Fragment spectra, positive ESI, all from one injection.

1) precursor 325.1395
110.0603 (6, C6H8NO+), 124.0758 (9, C7H10NO+), 140.0707 (12, C7H10NO2+ loss of C8H11NO4), 220.0968 (6, C12H14NO3+ loss of C3H7NO3), 244.0970 (6, C14H14NO3+ loss of CH7NO3), 261.1220 (11), 262.1072 (11, C14H16NO4+ loss of CH5NO2), 265.1188 (6, C13H17N2O4+ loss of C2H4O2), 279.1344 (13, C14H19N2O4+ loss of CH2O2), 280.1169 (8), 289.1188 (15, C15H17N2O4+ loss of 2 H2O), 290.1035 (11, C15H16NO5+ loss of H2O + NH3), 293.1144 (6, C14H17N2O5+ loss of CH4O), 307.0931 (10), 307.1294 (51, C15H19N2O5+ loss of H2O), 307.1659 (8), 308.1147 (25), 325.1404 (100, precursor)
Annotation: Ion formula C15H21N2O6+; adduct and structure open. Retention 2.4 min.

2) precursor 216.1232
82.0653 (32, C5H8N+ loss of C5H10O4), 98.0602 (10, C5H8NO+ loss of C5H10O3), 110.0602 (6, C6H8NO+ loss of C4H10O3), 112.0758 (13, C6H10NO+ loss of C4H8O3), 113.0598 (5, C6H9O2+ loss of C4H9NO2), 125.0597 (5, C7H9O2+ loss of C3H9NO2), 126.0914 (12, C7H12NO+ loss of C3H6O3), 130.0863 (8, C6H12NO2+ loss of C4H6O2), 140.0706 (19, C7H10NO2+ loss of C3H8O2), 142.0864 (10, C7H12NO2+ loss of C3H6O2), 154.0864 (100, C8H12NO2+ loss of C2H6O2), 156.0653 (6, C7H10NO3+ loss of C3H8O), 156.1020 (8, C8H14NO2+ loss of C2H4O2), 180.1017 (9, C10H14NO2+ loss of 2 H2O), 181.0859 (8, C10H13O3+ loss of H2O + NH3), 198.1125 (49, C10H16NO3+ loss of H2O), 199.0969 (8, C10H15O4+ loss of NH3), 216.1230 (78, precursor)
Annotation: Likely formula C10H17NO4 ([M+H]+, ion C10H18NO4+). Retention 2.4 min.

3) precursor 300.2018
87.0442 (3), 89.0598 (100, C4H9O2+ (*CCOCCO)), 133.0860 (62, C6H13O3+ (*CCOCCOCCO)), 177.1124 (17), 195.1228 (4), 227.1756 (4), 239.1492 (4), 265.1086 (4), 282.0980 (6), 282.1354 (3), 283.1222 (5), 283.1756 (50, C12H27O7+ loss of NH3)
Annotation: C12H26O7, seen as [M+NH4]+; assigned to Hexaethylene glycol, OCCOCCOCCOCCOCCOCCO. Likely class: Organooxygen compounds. Retention 2.5 min.
Chance of each structure for C12H26O7 [M+NH4]+: 94% Hexaethylene glycol, OCCOCCOCCOCCOCCOCCO | 6% none of these

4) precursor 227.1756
79.0544 (2, C6H7+ loss of C6H16N2O2), 96.0808 (19, C6H10N+ loss of C6H13NO2), 97.0648 (1), 100.1121 (5, C6H14N+ loss of C6H9NO2), 113.1074 (4, C6H13N2+ loss of C6H10O2), 114.0914 (15, C6H12NO+ loss of C6H11NO), 115.0754 (1, C6H11O2+ loss of C6H12N2), 209.1649 (24, C12H21N2O+ loss of H2O), 227.1755 (100, precursor)
Annotation: Ion formula C12H23N2O2+; adduct and structure open. Retention 2.5 min.

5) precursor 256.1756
89.0598 (100, C4H9O2+ (*CCOCCO)), 133.0859 (69, C6H13O3+ (*CCOCCOCCO)), 151.0965 (7, C6H15O4+ (*OCCOCCOCCO)), 177.1122 (10, C8H17O4+ (*CCOCCOCCOCCO)), 195.1227 (5, C8H19O5+ (*OCCOCCOCCOCCO)), 239.1490 (71, C10H23O6+ loss of NH3)
Annotation: C10H22O6, seen as [M+NH4]+; assigned to pentaethylene glycol, OCCOCCOCCOCCOCCO. Likely class: Organooxygen compounds. Retention 2.5 min.
Chance of each structure for C10H22O6 [M+NH4]+: 91% pentaethylene glycol, OCCOCCOCCOCCOCCO | 9% none of these

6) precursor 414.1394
99.0441 (43, C5H7O2+), 101.0598 (100, C5H9O2+), 111.0442 (22, C6H7O2+), 129.0912 (36, C7H13O2+), 157.0863 (22, C8H13O3+), 169.0498 (20, C8H9O4+), 189.0742 (21), 287.0919 (19, C16H15O5+ loss of C2H9NO5), 315.0869 (23, C17H15O6+ loss of CH9NO4), 315.1232 (25), 333.0977 (39, C17H17O7+ loss of CH7NO3), 333.1345 (24), 351.1090 (30, C17H19O8+ loss of CH5NO2), 361.0921 (35, C18H17O8+ loss of 2 H2O + NH3), 361.1293 (40), 379.1039 (72, C18H19O9+ loss of H2O + NH3), 379.1415 (36), 397.1102 (51)
Annotation: Likely formula C18H20O10 ([M+NH4]+, ion C18H24NO10+). Retention 2.5 min.

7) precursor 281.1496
124.0758 (11, C7H10NO+ loss of C7H11NO3), 136.0620 (5), 147.0917 (2, C9H11N2+ loss of C5H10O4), 162.0414 (4), 176.1071 (4, C11H14NO+ loss of C3H7NO3), 194.1187 (2, C11H16NO2+ loss of C3H5NO2), 218.1175 (3, C13H16NO2+ loss of CH5NO2), 220.1334 (2, C13H18NO2+ loss of CH3NO2), 224.1283 (2, C12H18NO3+ loss of C2H3NO), 235.1080 (2, C12H15N2O3+ loss of C2H6O), 235.1471 (2), 245.1294 (11, C14H17N2O2+ loss of 2 H2O), 246.1129 (2, C14H16NO3+ loss of H2O + NH3), 249.1248 (2), 263.1037 (6), 263.1393 (23, C14H19N2O3+ loss of H2O), 264.1222 (5, C14H18NO4+ loss of NH3), 281.1503 (100, precursor)
Annotation: Ion formula C14H21N2O4+; adduct and structure open. Retention 2.5 min.

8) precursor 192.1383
75.0444 (4), 83.0494 (3), 85.0286 (8), 99.0441 (12), 100.0757 (6, C5H10NO+ loss of C7H8), 111.0441 (4), 119.0492 (87, C8H7O+ loss of C4H11N), 143.0704 (3), 174.0909 (4), 192.1383 (100, precursor)
Annotation: Ion formula C12H18NO+; adduct and structure open. Likely class: Benzene and substituted derivatives. Retention 2.5 min.

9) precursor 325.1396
124.0758 (8, C7H10NO+), 140.0707 (8, C7H10NO2+ loss of C8H11NO4), 218.1177 (6, C13H16NO2+ loss of C2H5NO4), 261.1228 (10, C14H17N2O3+ loss of CH2O2 + H2O), 262.1072 (12, C14H16NO4+ loss of CH5NO2), 263.1406 (7), 265.1178 (6, C13H17N2O4+ loss of C2H4O2), 279.1351 (17, C14H19N2O4+ loss of CH2O2), 280.1174 (9, C14H18NO5+ loss of CH3NO), 289.1180 (14, C15H17N2O4+ loss of 2 H2O), 290.1022 (12, C15H16NO5+ loss of H2O + NH3), 293.1140 (9, C14H17N2O5+ loss of CH4O), 293.1609 (11), 307.0928 (7), 307.1290 (51, C15H19N2O5+ loss of H2O), 307.1660 (7), 308.1114 (20), 325.1413 (100, precursor)
Annotation: Ion formula C15H21N2O6+; adduct and structure open. Retention 2.5 min.

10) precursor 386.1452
85.0286 (57, C4H5O2+), 87.0443 (42, C4H7O2+), 97.0285 (29, C5H5O2+), 99.0442 (46, C5H7O2+), 111.0442 (42, C6H7O2+), 127.0393 (37, C6H7O3+), 155.0341 (46, C7H7O4+), 159.0655 (31, C7H11O4+), 259.0970 (27, C15H15O4+ loss of C2H9NO5), 287.0917 (33, C16H15O5+ loss of CH9NO4), 287.1280 (28), 305.1028 (53, C16H17O6+ loss of CH7NO3), 323.1145 (37), 333.0977 (61, C17H17O7+ loss of 2 H2O + NH3), 333.1344 (36), 351.1090 (100, C17H19O8+ loss of H2O + NH3), 351.1455 (33), 369.1179 (68, C17H21O9+ loss of NH3)
Annotation: Ion formula C17H24NO9+; adduct and structure open. Retention 2.5 min.

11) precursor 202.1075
83.0493 (33, C5H7O+ loss of C4H9NO3), 84.0446 (66, C4H6NO+ loss of C5H10O3), 86.0602 (27, C4H8NO+ loss of C5H8O3), 97.0649 (17, C6H9O+ loss of C3H7NO3), 98.0601 (20, C5H8NO+ loss of C4H8O3), 100.0757 (17, C5H10NO+ loss of C4H6O3), 110.0602 (64, C6H8NO+ loss of C3H8O3), 111.0442 (63, C6H7O2+ loss of C3H9NO2), 114.0551 (24, C5H8NO2+ loss of C4H8O2), 124.0759 (18, C7H10NO+ loss of C2H6O3), 125.0598 (37, C7H9O2+ loss of C2H7NO2), 126.0551 (54, C6H8NO2+ loss of C3H8O2), 128.0707 (100, C6H10NO2+ loss of C3H6O2), 142.0864 (46, C7H12NO2+ loss of C2H4O2), 152.0708 (50, C8H10NO2+ loss of CH6O2), 160.0970 (17, C7H14NO3+ loss of C2H2O), 170.0813 (75, C8H12NO3+ loss of CH4O), 202.1071 (41, precursor)
Annotation: Ion formula C9H16NO4+; adduct and structure open. Retention 2.5 min.

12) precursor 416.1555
97.0285 (36, C5H5O2+), 99.0442 (35, C5H7O2+), 113.0598 (33, C6H9O2+), 127.0392 (33, C6H7O3+), 141.0548 (52, C7H9O3+), 159.0654 (42, C7H11O4+), 189.0744 (31), 191.0915 (39, C8H15O5+), 271.0971 (32, C16H15O4+ loss of C2H11NO6), 289.1076 (35, C16H17O5+ loss of C2H9NO5), 317.1026 (64, C17H17O6+ loss of CH9NO4), 335.1133 (80, C17H19O7+ loss of CH7NO3), 345.0970 (43, C18H17O7+ loss of H9NO3), 353.1241 (32, C17H21O8+ loss of CH5NO2), 363.1077 (87, C18H19O8+ loss of 2 H2O + NH3), 363.1458 (34), 381.1191 (100, C18H21O9+ loss of H2O + NH3), 399.1312 (50)
Annotation: Ion formula C18H26NO10+; adduct and structure open. Retention 2.5 min.

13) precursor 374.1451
203.1069 (17, C13H15O2+ loss of C3H9NO7), 229.0868 (20, C14H13O3+ loss of C2H11NO6), 231.1022 (16, C14H15O3+ loss of C2H9NO6), 247.0969 (27, C14H15O4+ loss of C2H9NO5), 257.1172 (20), 265.1077 (18, C14H17O5+ loss of C2H7NO4), 275.0918 (50, C15H15O5+ loss of CH9NO4), 275.1276 (18), 293.1023 (61, C15H17O6+ loss of CH7NO3), 303.0866 (26, C16H15O6+ loss of H9NO3), 303.1229 (25), 311.1132 (42, C15H19O7+ loss of CH5NO2), 321.0972 (71, C16H17O7+ loss of 2 H2O + NH3), 321.1338 (34), 339.0705 (20), 339.1081 (100, C16H19O8+ loss of H2O + NH3), 339.1447 (30), 357.1187 (48, C16H21O9+ loss of NH3)
Annotation: Likely formula C16H20O9 ([M+NH4]+, ion C16H24NO9+). Retention 2.5 min.

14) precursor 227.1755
96.0808 (6, C6H10N+ loss of C6H13NO2), 100.1121 (29, C6H14N+ loss of C6H9NO2), 114.0914 (100, C6H12NO+ loss of C6H11NO), 209.1650 (15, C12H21N2O+ loss of H2O), 227.1755 (42, precursor)
Annotation: Ion formula C12H23N2O2+; adduct and structure open. Retention 2.6 min.

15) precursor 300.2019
89.0598 (100, C4H9O2+ (*CCOCCO)), 133.0860 (63, C6H13O3+ (*CCOCCOCCO)), 177.1123 (17), 195.1228 (4, C8H19O5+ (*OCCOCCOCCOCCO)), 239.1492 (4), 283.1755 (49, C12H27O7+ loss of NH3)
Annotation: C12H26O7, seen as [M+NH4]+; assigned to Hexaethylene glycol, OCCOCCOCCOCCOCCOCCO. Likely class: Organooxygen compounds. Retention 2.6 min.
Chance of each structure for C12H26O7 [M+NH4]+: 95% Hexaethylene glycol, OCCOCCOCCOCCOCCOCCO | 5% none of these

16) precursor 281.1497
87.0441 (2, C4H7O2+ loss of C10H14N2O2), 115.0754 (3, C6H11O2+ loss of C8H10N2O2), 124.0758 (5, C7H10NO+ loss of C7H11NO3), 147.0918 (6, C9H11N2+ loss of C5H10O4), 151.0967 (2, C6H15O4+ loss of C8H6N2), 168.1020 (5, C9H14NO2+ loss of C5H7NO2), 193.0987 (2), 218.1169 (2, C13H16NO2+ loss of CH5NO2), 219.1512 (2), 235.1088 (2, C12H15N2O3+ loss of C2H6O), 235.1468 (2), 245.1300 (10), 249.1242 (3, C13H17N2O3+ loss of CH4O), 263.1053 (7), 263.1393 (23, C14H19N2O3+ loss of H2O), 264.0873 (3), 264.1237 (6, C14H18NO4+ loss of NH3), 281.1504 (100, precursor)
Annotation: Ion formula C14H21N2O4+; adduct and structure open. Retention 2.6 min.

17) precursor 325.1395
81.0337 (8, C5H5O+), 122.0713 (19), 123.0794 (13), 124.0757 (7, C7H10NO+), 140.0704 (9, C7H10NO2+ loss of C8H11NO4), 218.1180 (7, C13H16NO2+ loss of C2H5NO4), 261.1233 (9, C14H17N2O3+ loss of CH2O2 + H2O), 262.1071 (10, C14H16NO4+ loss of CH5NO2), 279.1346 (13, C14H19N2O4+ loss of CH2O2), 280.1174 (6, C14H18NO5+ loss of CH3NO), 289.1185 (15, C15H17N2O4+ loss of 2 H2O), 290.1042 (8), 293.1144 (9, C14H17N2O5+ loss of CH4O), 293.1613 (43), 307.1293 (53, C15H19N2O5+ loss of H2O), 307.1660 (9), 308.1115 (18), 325.1410 (100, precursor)
Annotation: Ion formula C15H21N2O6+; adduct and structure open. Retention 2.6 min.

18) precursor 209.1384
87.0442 (5, C4H7O2+ loss of C5H14O3), 89.0598 (100, C4H9O2+ loss of C5H12O3), 103.0754 (47, C5H11O2+ loss of C4H10O3), 107.0703 (3), 133.0860 (37, C6H13O3+ loss of C3H8O2), 147.0636 (4), 147.1016 (3), 149.0697 (5), 192.0837 (15)
Annotation: Likely formula C9H20O5 ([M+H]+, ion C9H21O5+). Likely class: Organooxygen compounds. Retention 2.6 min.

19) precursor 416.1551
97.0286 (30, C5H5O2+), 99.0442 (29, C5H7O2+), 113.0598 (29, C6H9O2+), 127.0391 (29, C6H7O3+), 141.0548 (39, C7H9O3+), 159.0654 (47, C7H11O4+), 189.0743 (83), 191.0914 (38, C8H15O5+), 271.0970 (30, C16H15O4+ loss of C2H11NO6), 289.1077 (42, C16H17O5+ loss of C2H9NO5), 317.1023 (60, C17H17O6+ loss of CH9NO4), 335.1133 (74, C17H19O7+ loss of CH7NO3), 345.0968 (37, C18H17O7+ loss of H9NO3), 353.1237 (37, C17H21O8+ loss of CH5NO2), 363.1076 (89, C18H19O8+ loss of 2 H2O + NH3), 363.1456 (34), 381.1185 (100, C18H21O9+ loss of H2O + NH3), 399.1294 (46, C18H23O10+ loss of NH3)
Annotation: Likely formula C18H22O10 ([M+NH4]+, ion C18H26NO10+). Retention 2.6 min.

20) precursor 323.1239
87.0441 (6, C4H7O2+), 124.0758 (6, C7H10NO+ loss of C8H9NO5), 216.1023 (6, C13H14NO2+ loss of C2H5NO4), 234.1124 (6, C13H16NO3+ loss of C2H3NO3), 259.1069 (9, C14H15N2O3+ loss of CH2O2 + H2O), 260.0916 (7, C14H14NO4+ loss of CH5NO2), 261.1237 (11, C14H17N2O3+ loss of CH2O3), 263.1022 (10, C13H15N2O4+ loss of C2H4O2), 277.1180 (16, C14H17N2O4+ loss of CH2O2), 287.1026 (14, C15H15N2O4+ loss of 2 H2O), 287.1368 (6), 291.0981 (17, C14H15N2O5+ loss of CH4O), 291.1341 (8), 305.1131 (40, C15H17N2O5+ loss of H2O), 305.1500 (36), 306.0983 (10, C15H16NO6+ loss of NH3), 306.1388 (10), 323.1241 (100, precursor)
Annotation: Ion formula C15H19N2O6+; adduct and structure open. Retention 2.6 min.

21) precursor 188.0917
83.0493 (4, C5H7O+ loss of C3H7NO3), 96.0445 (13, C5H6NO+ loss of C3H8O3), 100.0394 (24, C4H6NO2+ loss of C4H8O2), 100.0758 (10, C5H10NO+ loss of C3H4O3), 102.0914 (11, C5H12NO+ loss of C3H2O3), 111.0442 (6, C6H7O2+ loss of C2H7NO2), 114.0551 (16, C5H8NO2+ loss of C3H6O2), 118.0651 (6), 128.0707 (14, C6H10NO2+ loss of C2H4O2), 139.0391 (16, C7H7O3+ loss of CH7NO), 142.0501 (24, C6H8NO3+ loss of C2H6O), 142.0864 (100, C7H12NO2+ loss of CH2O2), 144.0809 (4), 146.0605 (23), 146.0812 (51, C6H12NO3+ loss of C2H2O), 170.0813 (22, C8H12NO3+ loss of H2O), 171.0652 (5, C8H11O4+ loss of NH3), 188.0914 (11, precursor)
Annotation: Likely formula C8H13NO4 ([M+H]+, ion C8H14NO4+). Retention 2.6 min.

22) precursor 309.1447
110.0601 (4, C6H8NO+ loss of C9H13NO4), 124.0758 (6, C7H10NO+ loss of C8H11NO4), 136.0757 (3, C8H10NO+ loss of C7H11NO4), 204.1021 (3, C12H14NO2+ loss of C3H7NO3), 246.1129 (6, C14H16NO3+ loss of CH5NO2), 247.1443 (7, C14H19N2O2+ loss of CH2O3), 249.1229 (4, C13H17N2O3+ loss of C2H4O2), 263.1020 (3, C13H15N2O4+ loss of C2H6O), 263.1388 (8, C14H19N2O3+ loss of CH2O2), 264.1238 (5, C14H18NO4+ loss of CH3NO), 265.1553 (4, C14H21N2O3+ loss of CO2), 273.1234 (8, C15H17N2O3+ loss of 2 H2O), 274.1075 (5, C15H16NO4+ loss of H2O + NH3), 277.1187 (4, C14H17N2O4+ loss of CH4O), 291.0976 (9), 291.1340 (35, C15H19N2O4+ loss of H2O), 292.1192 (12, C15H18NO5+ loss of NH3), 309.1450 (100, precursor)
Annotation: Ion formula C15H21N2O5+; adduct and structure open. Retention 2.7 min.

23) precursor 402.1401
189.0742 (25), 231.1017 (21, C14H15O3+ loss of C3H9NO7), 247.0967 (20, C14H15O4+ loss of C3H9NO6), 275.0920 (29, C15H15O5+ loss of C2H9NO5), 285.1129 (19), 293.1023 (23, C15H17O6+ loss of C2H7NO4), 303.0869 (42, C16H15O6+ loss of CH9NO4), 303.1232 (33), 321.0976 (56, C16H17O7+ loss of CH7NO3), 321.1342 (25), 331.0813 (25, C17H15O7+ loss of H9NO3), 331.1183 (40), 339.1084 (48, C16H19O8+ loss of CH5NO2), 349.0919 (60, C17H17O8+ loss of 2 H2O + NH3), 349.1291 (54), 367.1032 (100, C17H19O9+ loss of H2O + NH3), 367.1402 (50), 385.1087 (44)
Annotation: Likely formula C17H20O10 ([M+NH4]+, ion C17H24NO10+). Retention 2.7 min.

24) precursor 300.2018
89.0598 (100, C4H9O2+ (*CCOCCO)), 133.0860 (61, C6H13O3+ (*CCOCCOCCO)), 177.1122 (17), 195.1228 (4), 239.1490 (3), 283.1753 (47, C12H27O7+ loss of NH3)
Annotation: C12H26O7, seen as [M+NH4]+; assigned to Hexaethylene glycol, OCCOCCOCCOCCOCCOCCO. Retention 2.7 min.
Chance of each structure for C12H26O7 [M+NH4]+: 95% Hexaethylene glycol, OCCOCCOCCOCCOCCOCCO | 5% none of these

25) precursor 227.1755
100.1121 (19, C6H14N+ loss of C6H9NO2), 114.0914 (100, C6H12NO+ loss of C6H11NO), 209.1650 (6, C12H21N2O+ loss of H2O), 227.1754 (12, precursor)
Annotation: Ion formula C12H23N2O2+; adduct and structure open. Retention 2.7 min.

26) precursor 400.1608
85.0285 (38, C4H5O2+), 97.0285 (36, C5H5O2+), 99.0441 (65, C5H7O2+), 111.0442 (60, C6H7O2+), 114.0915 (35), 127.0391 (59, C6H7O3+), 155.0341 (81, C7H7O4+), 169.0497 (55, C8H9O4+), 187.0602 (37, C8H11O5+), 301.1071 (44, C17H17O5+ loss of CH9NO4), 319.0816 (35, C16H15O7+ loss of C2H11NO2), 319.1185 (57, C17H19O6+ loss of CH7NO3), 329.1024 (30, C18H17O6+ loss of H9NO3), 347.1133 (67, C18H19O7+ loss of 2 H2O + NH3), 365.0863 (46), 365.1247 (100, C18H21O8+ loss of H2O + NH3), 383.1357 (61, C18H23O9+ loss of NH3), 400.1594 (35, precursor)
Annotation: Ion formula C18H26NO9+; adduct and structure open. Retention 2.7 min.

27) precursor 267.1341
99.0442 (7, C5H7O2+ loss of C8H12N2O2), 117.0546 (4, C5H9O3+ loss of C8H10N2O), 124.0758 (5, C7H10NO+ loss of C6H9NO3), 133.1012 (4, C10H13+ loss of C3H6N2O4), 151.0617 (7), 161.0962 (4, C11H13O+ loss of C2H6N2O3), 204.1018 (6, C12H14NO2+ loss of CH5NO2), 217.0980 (7, C12H13N2O2+ loss of CH6O2), 221.1305 (7), 222.1130 (7, C12H16NO3+ loss of CH3NO), 231.1155 (9), 232.0974 (5, C13H14NO3+ loss of H2O + NH3), 235.1079 (16, C12H15N2O3+ loss of CH4O), 249.0890 (5), 249.1243 (37, C13H17N2O3+ loss of H2O), 249.1598 (6), 250.1072 (17, C13H16NO4+ loss of NH3), 267.1347 (100, precursor)
Annotation: Likely formula C13H18N2O4 ([M+H]+, ion C13H19N2O4+). Retention 2.7 min.

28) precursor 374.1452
114.0914 (30), 201.0911 (17, C13H13O2+ loss of C3H11NO7), 205.0862 (22, C12H13O3+ loss of C4H11NO6), 229.0864 (18, C14H13O3+ loss of C2H11NO6), 247.0964 (31, C14H15O4+ loss of C2H9NO5), 265.1078 (17, C14H17O5+ loss of C2H7NO4), 275.0918 (47, C15H15O5+ loss of CH9NO4), 275.1279 (22), 293.1024 (57, C15H17O6+ loss of CH7NO3), 303.0867 (29, C16H15O6+ loss of H9NO3), 303.1230 (25), 311.1131 (39, C15H19O7+ loss of CH5NO2), 313.1400 (25), 321.0970 (78, C16H17O7+ loss of 2 H2O + NH3), 321.1339 (37), 339.1081 (100, C16H19O8+ loss of H2O + NH3), 339.1446 (28), 357.1183 (47, C16H21O9+ loss of NH3)
Annotation: Ion formula C16H24NO9+; adduct and structure open. Retention 2.7 min.

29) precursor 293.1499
85.0285 (3, C4H5O2+), 87.0443 (3, C4H7O2+), 95.0492 (3, C6H7O+ loss of C9H14N2O3), 99.0441 (4, C5H7O2+ loss of C10H14N2O2), 109.0650 (3, C7H9O+ loss of C8H12N2O3), 111.0441 (3, C6H7O2+ loss of C9H14N2O2), 124.0758 (3, C7H10NO+ loss of C8H11NO3), 157.0862 (5, C8H13O3+ loss of C7H8N2O), 169.0861 (3, C9H13O3+ loss of C6H8N2O), 181.0863 (4, C10H13O3+ loss of C5H8N2O), 247.1079 (3, C13H15N2O3+ loss of C2H6O), 247.1443 (8, C14H19N2O2+ loss of CH2O2), 261.1237 (4, C14H17N2O3+ loss of CH4O), 275.1031 (7), 275.1392 (22, C15H19N2O3+ loss of H2O), 276.1248 (3), 276.2324 (5), 293.1511 (100, precursor)
Annotation: Ion formula C15H21N2O4+; adduct and structure open. Retention 2.7 min.

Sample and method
Source given for the study: environmental samples
Mass spectrometer: Q Exactive
Study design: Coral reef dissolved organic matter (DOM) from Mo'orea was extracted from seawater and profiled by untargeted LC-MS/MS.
Method: Q Exactive LC-MS/MS, PPL extract
Setting: coral reef, Mo'orea
Material: seawater DOM (PPL extract)
Project: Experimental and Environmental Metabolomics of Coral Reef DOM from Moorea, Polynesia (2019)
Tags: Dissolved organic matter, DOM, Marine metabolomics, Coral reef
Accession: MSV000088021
